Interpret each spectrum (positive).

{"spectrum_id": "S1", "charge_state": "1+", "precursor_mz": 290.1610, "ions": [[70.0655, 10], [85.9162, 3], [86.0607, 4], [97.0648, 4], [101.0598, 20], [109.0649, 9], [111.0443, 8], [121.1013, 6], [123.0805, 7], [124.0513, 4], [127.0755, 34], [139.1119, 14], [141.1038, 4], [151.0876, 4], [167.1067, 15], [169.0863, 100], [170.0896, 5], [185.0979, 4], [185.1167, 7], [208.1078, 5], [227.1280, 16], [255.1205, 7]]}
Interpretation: Ion C13H24NO6+, likely [M+NH4]+ of C13H20O6; structure open. Confidence 0.90. Observed at 1.9 min.
Ranked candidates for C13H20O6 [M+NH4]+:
- 6,8-dioxotridecanedioic acid, O=C(O)CCCCC(=O)CC(=O)CCCCC(=O)O, p=0.05
- CCC1CC(=O)OC(C)CC(=O)OC(C)CC(=O)O1, p=0.03
- CC(C)(CC(=O)CC(=O)CC(C)(C)C(=O)O)C(=O)O (in silico), p=0.03
- something else, p=0.89

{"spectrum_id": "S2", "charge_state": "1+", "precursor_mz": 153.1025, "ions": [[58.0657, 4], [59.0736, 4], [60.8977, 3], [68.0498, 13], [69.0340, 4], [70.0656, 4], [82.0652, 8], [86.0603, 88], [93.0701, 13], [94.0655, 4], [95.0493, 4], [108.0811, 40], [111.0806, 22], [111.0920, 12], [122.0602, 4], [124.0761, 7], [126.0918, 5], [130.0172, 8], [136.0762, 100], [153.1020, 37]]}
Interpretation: The ion is C8H13N2O+. Confidence 0.99. Observed at 1.8 min.

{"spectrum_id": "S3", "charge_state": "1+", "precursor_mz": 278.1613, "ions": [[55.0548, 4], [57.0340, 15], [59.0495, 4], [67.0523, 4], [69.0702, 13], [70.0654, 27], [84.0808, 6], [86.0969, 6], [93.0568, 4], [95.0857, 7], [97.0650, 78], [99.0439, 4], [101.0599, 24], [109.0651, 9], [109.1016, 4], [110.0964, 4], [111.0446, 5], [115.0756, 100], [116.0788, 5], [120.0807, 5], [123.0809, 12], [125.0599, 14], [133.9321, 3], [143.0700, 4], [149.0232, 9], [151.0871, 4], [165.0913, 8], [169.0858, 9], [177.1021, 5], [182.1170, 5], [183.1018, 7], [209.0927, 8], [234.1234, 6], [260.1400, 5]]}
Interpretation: The ion is C12H24NO6+. Confidence 0.99. Observed at 1.9 min.

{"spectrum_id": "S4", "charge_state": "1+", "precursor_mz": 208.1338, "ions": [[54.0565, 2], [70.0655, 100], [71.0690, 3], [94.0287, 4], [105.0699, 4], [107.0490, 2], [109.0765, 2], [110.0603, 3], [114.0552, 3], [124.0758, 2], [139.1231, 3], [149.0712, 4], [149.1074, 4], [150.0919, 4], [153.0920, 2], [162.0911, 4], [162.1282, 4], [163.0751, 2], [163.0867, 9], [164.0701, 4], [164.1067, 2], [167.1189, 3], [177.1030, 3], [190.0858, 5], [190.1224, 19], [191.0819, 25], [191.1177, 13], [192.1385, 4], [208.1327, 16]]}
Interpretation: The ion is C12H18NO2+. Confidence 0.99. Observed at 1.8 min.

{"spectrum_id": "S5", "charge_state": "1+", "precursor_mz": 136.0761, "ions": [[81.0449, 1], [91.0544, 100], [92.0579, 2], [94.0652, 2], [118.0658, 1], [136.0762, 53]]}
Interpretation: The ion is C8H10NO+. Confidence 1.00. Observed at 1.8 min.

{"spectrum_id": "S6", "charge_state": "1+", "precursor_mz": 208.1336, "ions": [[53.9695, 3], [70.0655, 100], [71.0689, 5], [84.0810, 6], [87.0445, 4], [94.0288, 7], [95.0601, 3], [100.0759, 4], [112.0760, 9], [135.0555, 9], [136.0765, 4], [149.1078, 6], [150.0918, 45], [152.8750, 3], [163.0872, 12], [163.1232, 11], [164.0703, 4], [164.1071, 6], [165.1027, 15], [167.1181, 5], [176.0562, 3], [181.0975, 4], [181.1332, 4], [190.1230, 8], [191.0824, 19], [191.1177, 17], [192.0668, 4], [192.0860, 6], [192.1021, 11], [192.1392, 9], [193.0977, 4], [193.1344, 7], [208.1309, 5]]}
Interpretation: The ion is C12H18NO2+. Confidence 0.99. Observed at 1.8 min.

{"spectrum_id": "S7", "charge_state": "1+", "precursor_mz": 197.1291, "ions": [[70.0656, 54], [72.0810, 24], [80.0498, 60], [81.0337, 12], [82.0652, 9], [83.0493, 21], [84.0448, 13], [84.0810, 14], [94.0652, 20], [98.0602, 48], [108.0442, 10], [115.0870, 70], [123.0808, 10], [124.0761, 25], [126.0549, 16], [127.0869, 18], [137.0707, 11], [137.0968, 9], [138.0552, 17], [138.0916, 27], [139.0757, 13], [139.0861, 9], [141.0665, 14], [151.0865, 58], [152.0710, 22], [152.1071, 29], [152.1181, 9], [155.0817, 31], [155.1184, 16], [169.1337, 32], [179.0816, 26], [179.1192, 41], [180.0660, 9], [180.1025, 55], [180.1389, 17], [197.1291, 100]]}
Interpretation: The ion is C10H17N2O2+. Confidence 0.97. Observed at 1.8 min.

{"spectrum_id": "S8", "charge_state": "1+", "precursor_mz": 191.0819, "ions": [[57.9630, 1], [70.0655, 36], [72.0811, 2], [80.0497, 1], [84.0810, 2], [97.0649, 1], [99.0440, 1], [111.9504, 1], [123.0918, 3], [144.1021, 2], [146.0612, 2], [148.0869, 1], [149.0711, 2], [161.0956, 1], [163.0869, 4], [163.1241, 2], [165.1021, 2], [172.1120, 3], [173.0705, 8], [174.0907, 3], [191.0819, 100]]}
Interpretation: The ion is C10H11N2O2+. Confidence 0.96. Observed at 1.8 min.
Ranked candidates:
- 1,7-diazatricyclo[7.3.0.03,7]dodeca-3,5-diene-2,8-dione, O=C1c2cccn2C(=O)C2CCCN12 as [M+H]+, p=0.17
- 1-(1H-pyrrole-2-carbonyl)pyrrolidine-2-carboxylic acid, O=C(O)C1CCCN1C(=O)c1ccc[nH]1 as [M+H-H2O]+, p=0.08
- something else, p=0.75

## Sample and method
Organism or sample type: Homo sapiens
Acquired on: Q Exactive
Run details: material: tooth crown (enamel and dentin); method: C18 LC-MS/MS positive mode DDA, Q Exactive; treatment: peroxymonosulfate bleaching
Study: phase 3 300 human teeth samples
